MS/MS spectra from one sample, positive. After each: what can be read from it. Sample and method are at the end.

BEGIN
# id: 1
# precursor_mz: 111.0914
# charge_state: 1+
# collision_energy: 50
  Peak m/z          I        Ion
    42.034         24 C2H4N+ (loss of C4H7N)
    54.904         15
    70.065        202 C4H8N+ (loss of C2H3N)
   111.092        999 precursor
END
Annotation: The ion is C6H11N2+. (p = 0.99). Eluted at 0.0 min.

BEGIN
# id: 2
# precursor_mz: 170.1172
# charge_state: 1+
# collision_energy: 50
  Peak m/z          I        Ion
    55.054        999    C4H7+
    85.012        675
   107.086        792 C8H11+ (loss of CH5NO2)
   125.096        850 C8H13O+ (loss of CH3NO)
END
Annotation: The ion is C9H16NO2+. (p = 0.96). Eluted at 0.1 min.

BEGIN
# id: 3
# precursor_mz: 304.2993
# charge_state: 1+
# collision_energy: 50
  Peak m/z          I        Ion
    58.065        409   C3H8N+
    91.054        999    C7H7+
   212.237        229 C14H30N+ (loss of C7H8)
   304.299        510 precursor
END
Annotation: [M]+ of C21H38N: Benzododecinium, CCCCCCCCCCCC[N+](C)(C)Cc1ccccc1, or an isomer much like it. Class: Benzene and substituted derivatives. (p = 0.97). Eluted at 0.1 min.
Structure candidates for C21H38N [M]+, most likely first: Benzododecinium, CCCCCCCCCCCC[N+](C)(C)Cc1ccccc1, p=97%; none of these, p=3%

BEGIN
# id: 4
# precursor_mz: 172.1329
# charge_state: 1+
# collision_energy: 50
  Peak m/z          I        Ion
    46.052        309
    67.054        783    C5H7+
    81.070        338 C6H9+ (loss of C3H9NO2)
   103.923        368
   109.101        999 C8H13+ (loss of CH5NO2)
END
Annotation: The ion is C9H18NO2+. (p = 1.00). Eluted at 0.2 min.

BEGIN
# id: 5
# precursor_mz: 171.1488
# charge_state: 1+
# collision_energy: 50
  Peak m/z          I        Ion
    46.065        806   C2H8N+
    55.054        276    C4H7+
    55.973        180
    72.044        999 C3H6NO+ (loss of C6H13N)
    83.085        249 C6H11+ (piece *C1CCCCC1)
    89.071        472 C3H9N2O+ (loss of C6H10)
    91.055        168 C7H7+ (loss of C2H12N2O)
    92.869        175
   162.944        204
   171.150        595 precursor
END
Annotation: 3-Cyclohexyl-1,1-dimethylurea, CN(C)C(=O)NC1CCCCC1; C9H18N2O, [M+H]+. No standard was run. Class: Organic carbonic acids and derivatives. (p = 0.90). Eluted at 0.3 min.
Structure candidates for C9H18N2O [M+H]+, most likely first: 3-Cyclohexyl-1,1-dimethylurea, CN(C)C(=O)NC1CCCCC1, p=90%; none of these, p=10%

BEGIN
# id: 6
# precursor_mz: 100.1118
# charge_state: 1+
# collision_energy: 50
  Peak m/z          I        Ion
    55.054        408 C4H7+ (loss of C2H7N)
    80.100        158
    83.086        454 C6H11+ (loss of NH3)
   100.112        999 precursor
END
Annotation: The ion is C6H14N+. (p = 1.00). Eluted at 0.3 min.

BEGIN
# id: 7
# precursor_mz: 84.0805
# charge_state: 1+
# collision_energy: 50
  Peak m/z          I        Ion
    42.034        999 C2H4N+ (loss of C3H6)
    43.037        153
    65.050        147
END
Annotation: The ion is C5H10N+. Possibly formed in the source. (p = 0.99). Eluted at 0.5 min.

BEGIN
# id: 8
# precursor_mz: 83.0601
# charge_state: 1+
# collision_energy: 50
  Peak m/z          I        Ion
    41.940        846
    42.034        999 C2H4N+ (loss of C2H3N)
    44.050        885 C2H6N+ (loss of C2HN)
END
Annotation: The ion is C4H7N2+. (p = 0.91). Eluted at 0.6 min.

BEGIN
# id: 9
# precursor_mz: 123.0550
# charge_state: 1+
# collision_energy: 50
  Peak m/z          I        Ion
    41.020         64
    76.094         87
    80.050        230 C5H6N+ (loss of HNCO)
    96.044         66 C5H6NO+ (loss of HCN)
   123.055        999 precursor
END
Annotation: Ion C6H7N2O+, likely [M+H]+ of C6H6N2O; structure open. (p = 0.97). Eluted at 0.7 min.
Structure candidates for C6H6N2O [M+H]+, most likely first: Nicotinamide, NC(=O)c1cccnc1, p=30%; Isonicotinamide, NC(=O)c1ccncc1, p=26%; none of these, p=44%

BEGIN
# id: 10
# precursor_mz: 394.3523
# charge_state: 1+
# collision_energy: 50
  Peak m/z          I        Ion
    57.070        472    C4H9+
    67.058        370
    89.060        999
END
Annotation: The ion is C21H48NO5+. Another ion of the same compound would help confirm this. (p = 0.90). Eluted at 0.7 min.

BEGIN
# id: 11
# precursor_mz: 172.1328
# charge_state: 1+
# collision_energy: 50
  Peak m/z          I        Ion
    55.054        300    C4H7+
    67.054        999    C5H7+
   109.102        663 C8H13+ (loss of CH5NO2)
   126.100        264
   164.847        212
   167.980        228
END
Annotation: The ion is C9H18NO2+. (p = 1.00). Eluted at 0.7 min.

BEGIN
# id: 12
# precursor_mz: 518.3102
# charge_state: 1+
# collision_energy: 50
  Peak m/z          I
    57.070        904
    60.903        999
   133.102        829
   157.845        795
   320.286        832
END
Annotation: Not annotated. Eluted at 0.8 min.

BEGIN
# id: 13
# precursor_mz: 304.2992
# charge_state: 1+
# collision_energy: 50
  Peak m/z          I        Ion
    58.065        382   C3H8N+
    91.054        999    C7H7+
   212.237        224 C14H30N+ (loss of C7H8)
   304.300        654 precursor
END
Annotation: [M]+ of C21H38N: Benzododecinium, CCCCCCCCCCCC[N+](C)(C)Cc1ccccc1, or an isomer much like it. Class: Benzene and substituted derivatives. (p = 0.97). Eluted at 0.8 min.
Structure candidates for C21H38N [M]+, most likely first: Benzododecinium, CCCCCCCCCCCC[N+](C)(C)Cc1ccccc1, p=97%; none of these, p=3%

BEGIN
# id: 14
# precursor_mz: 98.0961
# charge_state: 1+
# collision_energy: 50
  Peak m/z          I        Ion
    41.038         45 C3H5+ (loss of C3H7N)
    57.070        999 C4H9+ (loss of C2H3N)
END
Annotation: The ion is C6H12N+. (p = 0.99). Eluted at 0.8 min.

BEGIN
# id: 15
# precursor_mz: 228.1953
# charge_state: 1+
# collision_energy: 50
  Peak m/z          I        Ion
    55.054        519    C4H7+
    57.070        319    C4H9+
    67.054        606    C5H7+
    69.070        420    C5H9+
    81.070        999    C6H9+
    93.070        408    C7H9+
    95.085        896   C7H11+
   122.985        297
   143.986        284
   147.117        352 C11H15+ (loss of C2H11NO2)
END
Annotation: The ion is C13H26NO2+. (p = 1.00). Eluted at 0.8 min.

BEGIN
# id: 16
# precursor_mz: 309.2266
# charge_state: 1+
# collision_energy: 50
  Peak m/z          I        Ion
    57.033         59   C3H5O+
    59.049        999   C3H7O+
   145.100         54
   179.963         56
   203.250         55
END
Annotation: The ion is C15H33O6+. Class: Organooxygen compounds. Possibly formed in the source. (p = 0.92). Eluted at 0.8 min.

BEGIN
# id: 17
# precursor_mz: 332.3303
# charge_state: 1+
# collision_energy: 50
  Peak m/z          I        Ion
    57.070         78    C4H9+
    58.065        383   C3H8N+
    70.065         40   C4H8N+
    71.085         32
    88.076        118
    91.054        999    C7H7+
   114.072         45
   240.268        234 C16H34N+ (loss of C7H8)
   270.280         54
   284.295         44
   332.331        813 precursor
END
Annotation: The ion is C23H42N+. Class: Benzene and substituted derivatives. (p = 1.00). Eluted at 0.9 min.

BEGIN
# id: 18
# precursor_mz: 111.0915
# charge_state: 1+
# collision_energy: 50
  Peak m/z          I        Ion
    41.039          5
    42.034         12 C2H4N+ (loss of C4H7N)
    43.054          8 C3H7+ (loss of C3H4N2)
    70.065        174 C4H8N+ (loss of C2H3N)
   100.011          7
   111.092        999 precursor
END
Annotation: The ion is C6H11N2+. (p = 0.99). Eluted at 1.0 min.

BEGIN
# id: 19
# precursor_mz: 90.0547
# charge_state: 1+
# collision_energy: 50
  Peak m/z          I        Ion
    44.049        999 C2H6N+ (loss of CH2O2)
    48.984         57
    72.081        495
    90.055         84 precursor
END
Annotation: The ion is C3H8NO2+. (p = 1.00). Eluted at 1.0 min.
Structure candidates for C3H7NO2 [M+H]+, most likely first: beta-Alanine, NCCC(=O)O, p=9%; Alanine, CC(N)C(=O)O, p=4%; Sarcosine, CNCC(=O)O, p=4%; none of these, p=83%

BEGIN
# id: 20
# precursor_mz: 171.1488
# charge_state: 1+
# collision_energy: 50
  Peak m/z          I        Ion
    46.065        861   C2H8N+
    55.054        357    C4H7+
    64.966        159
    72.044        999 C3H6NO+ (loss of C6H13N)
    83.086        288 C6H11+ (piece *C1CCCCC1)
    89.071        519 C3H9N2O+ (loss of C6H10)
   119.860        151
   171.149        631 precursor
END
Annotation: 3-Cyclohexyl-1,1-dimethylurea, CN(C)C(=O)NC1CCCCC1; C9H18N2O, [M+H]+. No standard was run. Class: Organic carbonic acids and derivatives. (p = 0.92). Eluted at 1.0 min.
Structure candidates for C9H18N2O [M+H]+, most likely first: 3-Cyclohexyl-1,1-dimethylurea, CN(C)C(=O)NC1CCCCC1, p=92%; none of these, p=8%

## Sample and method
Acquired on: Thermo Orbitrap Exploris 240
Run details: run type: blank
Data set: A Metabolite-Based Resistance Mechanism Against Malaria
